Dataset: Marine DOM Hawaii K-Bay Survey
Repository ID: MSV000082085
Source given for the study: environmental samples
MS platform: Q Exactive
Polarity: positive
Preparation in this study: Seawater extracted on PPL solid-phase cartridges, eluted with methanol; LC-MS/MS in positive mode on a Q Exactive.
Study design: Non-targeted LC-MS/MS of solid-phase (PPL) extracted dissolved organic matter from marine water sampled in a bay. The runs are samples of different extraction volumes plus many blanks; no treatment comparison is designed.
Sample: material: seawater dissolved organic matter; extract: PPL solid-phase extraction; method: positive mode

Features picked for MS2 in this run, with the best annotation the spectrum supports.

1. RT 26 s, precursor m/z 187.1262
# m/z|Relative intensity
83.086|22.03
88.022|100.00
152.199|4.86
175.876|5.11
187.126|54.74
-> Likely formula C9H18N2S ([M+H]+, ion C9H19N2S+). Confidence 0.92.
Chance of each structure for C9H18N2S [M+H]+: 3-cyclohexyl-1,1-dimethylthiourea, CN(C)C(=S)NC1CCCCC1 (28%); 3-butyl-2,3,6,7-tetrahydro-1,4-thiazepin-5-amine, CCCCC1CSCCC(N)=N1 (4%); other (68%)
Peaks: 83.086: C6H11+ (loss of C3H8N2S); 88.022: C3H6NS+ (loss of C6H13N); 187.126: precursor

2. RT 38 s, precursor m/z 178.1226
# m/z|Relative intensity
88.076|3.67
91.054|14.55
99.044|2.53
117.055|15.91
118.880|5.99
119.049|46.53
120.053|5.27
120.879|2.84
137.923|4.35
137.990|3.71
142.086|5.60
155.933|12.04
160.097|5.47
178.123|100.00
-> The ion is C11H16NO+. Confidence 0.93.
Peaks: 88.076: C4H10NO+ (loss of C7H6); 91.054: C7H7+ (loss of C4H9NO); 119.049: C8H7O+ (loss of C3H9N); 178.123: precursor

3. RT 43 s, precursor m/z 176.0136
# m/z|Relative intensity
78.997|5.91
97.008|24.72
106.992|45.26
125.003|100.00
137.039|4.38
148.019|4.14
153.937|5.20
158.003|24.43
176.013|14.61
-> No annotation.

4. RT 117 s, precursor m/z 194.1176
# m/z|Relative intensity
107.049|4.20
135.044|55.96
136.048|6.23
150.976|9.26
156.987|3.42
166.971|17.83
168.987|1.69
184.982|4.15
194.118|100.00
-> The ion is C11H16NO2+. Confidence 0.99.
Peaks: 107.049: C7H7O+ (loss of C4H9NO); 135.044: C8H7O2+ (loss of C3H9N); 194.118: precursor

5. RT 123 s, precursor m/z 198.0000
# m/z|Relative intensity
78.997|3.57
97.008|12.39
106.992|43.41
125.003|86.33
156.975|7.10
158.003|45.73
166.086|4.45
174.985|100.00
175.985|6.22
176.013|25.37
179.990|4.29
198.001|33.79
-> No confident match or formula.

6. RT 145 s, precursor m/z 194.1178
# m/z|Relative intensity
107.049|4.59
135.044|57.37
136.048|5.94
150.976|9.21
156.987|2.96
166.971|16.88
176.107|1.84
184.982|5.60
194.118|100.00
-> The ion is C11H16NO2+. Confidence 0.99.
Peaks: 107.049: C7H7O+ (loss of C4H9NO); 135.044: C8H7O2+ (loss of C3H9N); 194.118: precursor

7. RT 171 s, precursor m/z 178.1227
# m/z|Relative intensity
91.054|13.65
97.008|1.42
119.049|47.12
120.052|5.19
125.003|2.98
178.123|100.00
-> The ion is C11H16NO+. Confidence 1.00.
Peaks: 91.054: C7H7+ (loss of C4H9NO); 119.049: C8H7O+ (loss of C3H9N); 178.123: precursor

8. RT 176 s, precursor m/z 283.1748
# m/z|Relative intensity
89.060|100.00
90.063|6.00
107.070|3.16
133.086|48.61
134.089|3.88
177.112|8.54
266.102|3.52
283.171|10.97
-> [M+H]+, C12H26O7, OCCOCCOCCOCCOCCOCCO, Hexaethylene glycol [level 2]. Compound class: Organic oxygen compounds > Organooxygen compounds.
Peaks: 89.060: C4H9O2+ (piece *CCOCCO); 133.086: C6H13O3+ (piece *CCOCCOCCO); 177.112: C8H17O4+ (piece *CCOCCOCCOCCO)

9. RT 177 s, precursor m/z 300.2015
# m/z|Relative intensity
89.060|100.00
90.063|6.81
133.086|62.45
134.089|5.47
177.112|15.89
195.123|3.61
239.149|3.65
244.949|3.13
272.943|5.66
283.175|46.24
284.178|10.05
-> Hexaethylene glycol, OCCOCCOCCOCCOCCOCCO; C12H26O7, [M+NH4]+. No standard was run. Class: Organooxygen compounds. Confidence 0.94.
Chance of each structure for C12H26O7 [M+NH4]+: Hexaethylene glycol, OCCOCCOCCOCCOCCOCCO (94%); other (6%)
Peaks: 89.060: C4H9O2+ (piece *CCOCCO); 133.086: C6H13O3+ (piece *CCOCCOCCO); 283.175: C12H27O7+ (loss of NH3)

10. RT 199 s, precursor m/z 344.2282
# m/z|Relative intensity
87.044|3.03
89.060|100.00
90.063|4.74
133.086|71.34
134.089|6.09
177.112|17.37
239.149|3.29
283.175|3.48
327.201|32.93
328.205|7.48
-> heptaethylene glycol, OCCOCCOCCOCCOCCOCCOCCO; C14H30O8, [M+NH4]+. No standard was run. Class: Organooxygen compounds. Confidence 0.96.
Chance of each structure for C14H30O8 [M+NH4]+: heptaethylene glycol, OCCOCCOCCOCCOCCOCCOCCO (96%); other (4%)
Peaks: 89.060: C4H9O2+ (piece *CCOCCO); 133.086: C6H13O3+ (piece *CCOCCOCCO); 177.112: C8H17O4+ (piece *CCOCCOCCOCCO); 327.201: C14H31O8+ (loss of NH3)

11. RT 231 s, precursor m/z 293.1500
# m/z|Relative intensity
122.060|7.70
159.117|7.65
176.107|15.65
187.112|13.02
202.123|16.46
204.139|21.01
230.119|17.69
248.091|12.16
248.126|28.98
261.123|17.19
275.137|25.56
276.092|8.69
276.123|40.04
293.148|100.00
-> The ion is C15H21N2O4+. Confidence 0.97.
Chance of each structure for C15H20N2O4 [M+H]+: Bripiodionen, CC(C)C1OC(=C2C(=O)C(CC(N)=O)N=C2O)C=CC1C (17%); Epiderstatin, CC1CC(C)C(O)=NC1=CC(=O)CC1CC(=O)N=C(O)C1 (9%); other (74%)
Peaks: 122.060: C7H8NO+ (loss of C8H13NO3); 159.117: C12H15+ (loss of C3H6N2O4); 176.107: C11H14NO+ (loss of C4H7NO3); 187.112: C13H15O+ (loss of C2H6N2O3); 202.123: C13H16NO+ (loss of C2H5NO3); 204.139: C13H18NO+ (loss of C2H3NO3); 248.091: C13H14NO4+ (loss of C2H7N); 261.123: C14H17N2O3+ (loss of CH4O); 276.123: C15H18NO4+ (loss of NH3); 293.148: precursor

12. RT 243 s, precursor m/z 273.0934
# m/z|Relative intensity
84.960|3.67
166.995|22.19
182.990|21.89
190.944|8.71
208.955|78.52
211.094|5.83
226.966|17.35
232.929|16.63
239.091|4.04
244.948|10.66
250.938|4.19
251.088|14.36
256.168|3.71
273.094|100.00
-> No confident match or formula.

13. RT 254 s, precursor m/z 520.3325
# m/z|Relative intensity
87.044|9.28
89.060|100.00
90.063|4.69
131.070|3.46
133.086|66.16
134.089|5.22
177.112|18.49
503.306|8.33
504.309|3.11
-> Putatively undecaethylene glycol (C22H46O12, [M+NH4]+): OCCOCCOCCOCCOCCOCCOCCOCCOCCOCCOCCO. Class: Organic oxygen compounds > Organooxygen compounds.
Peaks: 87.044: C4H7O2+; 89.060: C4H9O2+ (piece *CCOCCO); 131.070: C6H11O3+; 133.086: C6H13O3+ (piece *CCOCCOCCO); 177.112: C8H17O4+ (piece *CCOCCOCCOCCO); 503.306: C22H47O12+ (loss of NH3)

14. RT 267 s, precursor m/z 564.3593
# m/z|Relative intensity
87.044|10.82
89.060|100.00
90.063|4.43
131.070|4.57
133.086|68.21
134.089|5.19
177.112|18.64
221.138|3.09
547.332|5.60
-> Neutral formula C24H50O13 ([M+NH4]+); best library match dodecaethylene glycol, SMILES OCCOCCOCCOCCOCCOCCOCCOCCOCCOCCOCCOCCO. Compound class: Organic oxygen compounds > Organooxygen compounds.
Peaks: 87.044: C4H7O2+; 89.060: C4H9O2+ (piece *CCOCCO); 131.070: C6H11O3+; 133.086: C6H13O3+ (piece *CCOCCOCCO); 177.112: C8H17O4+ (piece *CCOCCOCCOCCO); 221.138: C10H21O5+ (piece *CCOCCOCCOCCOCCO); 547.332: C24H51O13+ (loss of NH3)

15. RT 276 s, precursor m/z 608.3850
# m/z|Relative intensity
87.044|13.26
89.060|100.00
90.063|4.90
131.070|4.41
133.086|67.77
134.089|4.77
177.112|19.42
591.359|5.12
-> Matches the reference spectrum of HO-PEG13-OH. Formula C26H54O14, ion [M+NH4]+, structure OCCOCCOCCOCCOCCOCCOCCOCCOCCOCCOCCOCCOCCO.
Peaks: 87.044: C4H7O2+; 89.060: C4H9O2+ (piece *CCOCCO); 133.086: C6H13O3+ (piece *CCOCCOCCO); 177.112: C8H17O4+ (piece *CCOCCOCCOCCO)

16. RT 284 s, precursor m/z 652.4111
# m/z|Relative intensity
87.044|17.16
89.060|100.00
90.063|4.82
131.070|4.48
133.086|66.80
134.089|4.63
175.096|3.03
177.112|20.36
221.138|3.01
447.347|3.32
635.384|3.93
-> C28H58O15, [M+NH4]+: HO-PEG14-OH or an isomer (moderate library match). OCCOCCOCCOCCOCCOCCOCCOCCOCCOCCOCCOCCOCCOCCO.
Peaks: 87.044: C4H7O2+; 89.060: C4H9O2+; 131.070: C6H11O3+; 133.086: C6H13O3+; 175.096: C8H15O4+; 177.112: C8H17O4+; 221.138: C10H21O5+

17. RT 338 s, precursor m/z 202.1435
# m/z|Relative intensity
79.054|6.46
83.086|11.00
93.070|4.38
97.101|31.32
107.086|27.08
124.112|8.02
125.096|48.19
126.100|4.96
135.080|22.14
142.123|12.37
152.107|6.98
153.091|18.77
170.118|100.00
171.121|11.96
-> Likely formula C10H19NO3 ([M+H]+, ion C10H20NO3+). Class: Fatty Acyls. Confidence 0.99.
Chance of each structure for C10H19NO3 [M+H]+: methyl 9-amino-9-oxononanoate, COC(=O)CCCCCCCC(N)=O (42%); 10-amino-10-oxodecanoic acid, NC(=O)CCCCCCCCC(=O)O (3%); 8-amino-3,6-dimethyl-8-oxooctanoic acid, CC(CCC(C)CC(=O)O)CC(N)=O (3%); other (52%)
Peaks: 79.054: C6H7+ (loss of C4H13NO3); 83.086: C6H11+ (loss of C4H9NO3); 93.070: C7H9+ (loss of C3H11NO3); 97.101: C7H13+ (loss of C3H7NO3); 107.086: C8H11+ (loss of C2H9NO3); 124.112: C8H14N+ (loss of C2H6O3); 125.096: C8H13O+ (loss of C2H7NO2); 135.080: C9H11O+ (loss of CH9NO2); 142.123: C8H16NO+ (loss of C2H4O2); 152.107: C9H14NO+ (loss of CH6O2); 153.091: C9H13O2+ (loss of CH7NO); 170.118: C9H16NO2+ (loss of CH4O)

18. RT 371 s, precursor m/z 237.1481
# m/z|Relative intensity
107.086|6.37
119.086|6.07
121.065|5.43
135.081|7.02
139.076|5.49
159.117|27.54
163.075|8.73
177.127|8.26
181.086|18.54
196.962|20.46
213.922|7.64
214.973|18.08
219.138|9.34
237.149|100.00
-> Likely formula C14H20O3 ([M+H]+, ion C14H21O3+). Confidence 0.95.
Peaks: 107.086: C8H11+ (loss of C6H10O3); 119.086: C9H11+ (loss of C5H10O3); 121.065: C8H9O+ (loss of C6H12O2); 135.081: C9H11O+ (loss of C5H10O2); 139.076: C8H11O2+ (loss of C6H10O); 159.117: C12H15+ (loss of C2H6O3); 163.075: C10H11O2+ (loss of C4H10O); 177.127: C12H17O+ (loss of C2H4O2); 181.086: C10H13O3+ (loss of C4H8); 219.138: C14H19O2+ (loss of H2O); 237.149: precursor

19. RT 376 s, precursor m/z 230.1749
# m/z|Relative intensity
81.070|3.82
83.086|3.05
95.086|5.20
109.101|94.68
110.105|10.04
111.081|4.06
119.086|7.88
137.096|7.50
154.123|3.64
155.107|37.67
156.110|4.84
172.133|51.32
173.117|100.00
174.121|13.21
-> The ion is C12H24NO3+. Confidence 0.94.
Peaks: 95.086: C7H11+ (loss of C5H13NO3); 109.101: C8H13+ (loss of C4H11NO3); 111.081: C7H11O+ (loss of C5H13NO2); 119.086: C9H11+ (loss of C3H13NO3); 137.096: C9H13O+ (loss of C3H11NO2); 155.107: C9H15O2+ (loss of C3H9NO); 172.133: C9H18NO2+ (loss of C3H6O); 173.117: C9H17O3+ (loss of C3H7N)

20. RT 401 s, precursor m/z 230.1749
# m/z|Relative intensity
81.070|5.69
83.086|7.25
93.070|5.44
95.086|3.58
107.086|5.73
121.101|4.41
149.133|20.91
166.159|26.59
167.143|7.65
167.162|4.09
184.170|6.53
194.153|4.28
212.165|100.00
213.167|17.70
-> Likely formula C12H23NO3 ([M+H]+, ion C12H24NO3+). Class: Fatty Acyls. Confidence 0.98.
Chance of each structure for C12H23NO3 [M+H]+: 12-amino-12-oxododecanoic acid, NC(=O)CCCCCCCCCCC(=O)O (in silico) (21%); other (79%)
Peaks: 81.070: C6H9+ (loss of C6H15NO3); 83.086: C6H11+ (loss of C6H13NO3); 93.070: C7H9+ (loss of C5H15NO3); 107.086: C8H11+ (loss of C4H13NO3); 121.101: C9H13+ (loss of C3H11NO3); 149.133: C11H17+ (loss of CH7NO3); 166.159: C11H20N+ (loss of CH2O2 + H2O); 167.143: C11H19O+ (loss of CH5NO2); 184.170: C11H22NO+ (loss of CH2O2); 194.153: C12H20NO+ (loss of 2 H2O); 212.165: C12H22NO2+ (loss of H2O)

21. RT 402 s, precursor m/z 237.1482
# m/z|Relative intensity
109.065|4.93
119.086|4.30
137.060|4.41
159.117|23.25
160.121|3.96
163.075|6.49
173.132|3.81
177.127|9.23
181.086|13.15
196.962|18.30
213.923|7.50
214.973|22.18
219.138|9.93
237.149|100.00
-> Likely formula C14H20O3 ([M+H]+, ion C14H21O3+). Confidence 0.95.
Peaks: 109.065: C7H9O+ (loss of C7H12O2); 119.086: C9H11+ (loss of C5H10O3); 137.060: C8H9O2+ (loss of C6H12O); 159.117: C12H15+ (loss of C2H6O3); 163.075: C10H11O2+ (loss of C4H10O); 173.132: C13H17+ (loss of CH2O2 + H2O); 177.127: C12H17O+ (loss of C2H4O2); 181.086: C10H13O3+ (loss of C4H8); 219.138: C14H19O2+ (loss of H2O); 237.149: precursor

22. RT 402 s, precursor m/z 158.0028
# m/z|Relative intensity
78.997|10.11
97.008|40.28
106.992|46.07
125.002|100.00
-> No confident match or formula.

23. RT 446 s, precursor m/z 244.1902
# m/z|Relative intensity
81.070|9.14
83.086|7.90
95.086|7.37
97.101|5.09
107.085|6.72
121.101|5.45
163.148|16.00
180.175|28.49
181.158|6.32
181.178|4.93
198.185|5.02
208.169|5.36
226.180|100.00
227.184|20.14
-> Likely formula C13H25NO3 ([M+H]+, ion C13H26NO3+). Class: Fatty Acyls. Confidence 0.97.
Chance of each structure for C13H25NO3 [M+H]+: 13-amino-13-oxotridecanoic acid, NC(=O)CCCCCCCCCCCC(=O)O (in silico) (21%); other (79%)
Peaks: 81.070: C6H9+ (loss of C7H17NO3); 83.086: C6H11+ (loss of C7H15NO3); 95.086: C7H11+ (loss of C6H15NO3); 97.101: C7H13+ (loss of C6H13NO3); 107.085: C8H11+ (loss of C5H15NO3); 121.101: C9H13+ (loss of C4H13NO3); 163.148: C12H19+ (loss of CH7NO3); 180.175: C12H22N+ (loss of CH2O2 + H2O); 181.158: C12H21O+ (loss of CH5NO2); 198.185: C12H24NO+ (loss of CH2O2); 208.169: C13H22NO+ (loss of 2 H2O); 226.180: C13H24NO2+ (loss of H2O)

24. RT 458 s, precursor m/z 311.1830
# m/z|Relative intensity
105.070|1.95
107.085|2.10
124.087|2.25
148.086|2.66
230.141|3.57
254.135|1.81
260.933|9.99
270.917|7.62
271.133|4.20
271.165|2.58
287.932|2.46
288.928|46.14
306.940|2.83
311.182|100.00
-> Unassigned.

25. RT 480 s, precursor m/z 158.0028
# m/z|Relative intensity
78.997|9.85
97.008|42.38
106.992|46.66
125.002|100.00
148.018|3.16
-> Not annotated.

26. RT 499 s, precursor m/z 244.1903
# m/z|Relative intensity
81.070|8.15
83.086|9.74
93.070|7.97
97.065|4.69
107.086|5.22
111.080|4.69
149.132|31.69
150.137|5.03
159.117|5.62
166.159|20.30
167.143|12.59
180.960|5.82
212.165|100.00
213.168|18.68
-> Likely formula C13H25NO3 ([M+H]+, ion C13H26NO3+). Class: Fatty Acyls. Confidence 0.98.
Peaks: 81.070: C6H9+ (loss of C7H17NO3); 83.086: C6H11+ (loss of C7H15NO3); 93.070: C7H9+ (loss of C6H17NO3); 97.065: C6H9O+ (loss of C7H17NO2); 107.086: C8H11+ (loss of C5H15NO3); 111.080: C7H11O+ (loss of C6H15NO2); 149.132: C11H17+ (loss of C2H9NO3); 159.117: C12H15+ (loss of CH11NO3); 166.159: C11H20N+ (loss of C2H6O3); 167.143: C11H19O+ (loss of C2H7NO2); 212.165: C12H22NO2+ (loss of CH4O)

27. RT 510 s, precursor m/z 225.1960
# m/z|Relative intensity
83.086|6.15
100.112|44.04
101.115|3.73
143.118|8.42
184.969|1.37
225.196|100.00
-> Dicyclohexylurea, O=C(NC1CCCCC1)NC1CCCCC1; C13H24N2O, [M+H]+. No standard was run. Class: Organic carbonic acids and derivatives. Confidence 0.98.
Chance of each structure for C13H24N2O [M+H]+: Dicyclohexylurea, O=C(NC1CCCCC1)NC1CCCCC1 (98%); other (2%)
Peaks: 83.086: C6H11+ (piece *C1CCCCC1); 100.112: C6H14N+ (piece *NC1CCCCC1); 143.118: C7H15N2O+ (piece *NC(=O)NC1CCCCC1); 225.196: precursor

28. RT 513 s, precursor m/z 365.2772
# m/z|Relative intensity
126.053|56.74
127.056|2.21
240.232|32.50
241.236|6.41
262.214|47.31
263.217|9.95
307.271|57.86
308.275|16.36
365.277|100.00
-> Lauramidopropyl betaine, CCCCCCCCCCCC(=O)NCCC[N+](C)(C)CC(=O)[O-] or a close isomer (C19H38N2O3, [M+Na]+). Class: Carboxylic acids and derivatives. Confidence 0.93.
Chance of each structure for C19H38N2O3 [M+Na]+: Lauramidopropyl betaine, CCCCCCCCCCCC(=O)NCCC[N+](C)(C)CC(=O)[O-] (93%); other (7%)
Peaks: 126.053: C4H9NNaO2+; 240.232: C15H30NO+ (loss of C4H8NNaO2); 262.214: C15H29NNaO+ (loss of C4H9NO2); 307.271: C17H36N2NaO+ (loss of C2H2O2); 365.277: precursor

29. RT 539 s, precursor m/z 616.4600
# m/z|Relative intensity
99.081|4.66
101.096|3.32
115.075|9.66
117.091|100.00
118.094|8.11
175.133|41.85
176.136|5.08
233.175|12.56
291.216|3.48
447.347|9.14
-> PPG (10), CC(O)COC(C)COC(C)COC(C)COC(C)COC(C)COC(C)COC(C)COC(C)COC(C)CO or a close isomer (C30H62O11, [M+NH4]+). Class: Organooxygen compounds. Confidence 0.94.
Chance of each structure for C30H62O11 [M+NH4]+: PPG (10), CC(O)COC(C)COC(C)COC(C)COC(C)COC(C)COC(C)COC(C)COC(C)COC(C)CO (47%); CC(O)COC(C)COC(C)COC(C)COC(C)COCC(C)OCC(C)OCC(C)OCC(C)OCC(C)O (10%); other (43%)
Peaks: 99.081: C6H11O+; 115.075: C6H11O2+; 117.091: C6H13O2+; 175.133: C9H19O3+; 233.175: C12H25O4+

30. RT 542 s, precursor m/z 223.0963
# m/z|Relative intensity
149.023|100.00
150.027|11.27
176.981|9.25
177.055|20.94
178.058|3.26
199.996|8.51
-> Diethyl phthalate, CCOC(=O)c1ccccc1C(=O)OCC; C12H14O4, [M+H]+. No standard was run. Class: Benzene and substituted derivatives. Confidence 0.92.
Chance of each structure for C12H14O4 [M+H]+: Diethyl phthalate, CCOC(=O)c1ccccc1C(=O)OCC (92%); other (8%)
Peaks: 149.023: C8H5O3+ (loss of C4H10O); 177.055: C10H9O3+ (loss of C2H6O)
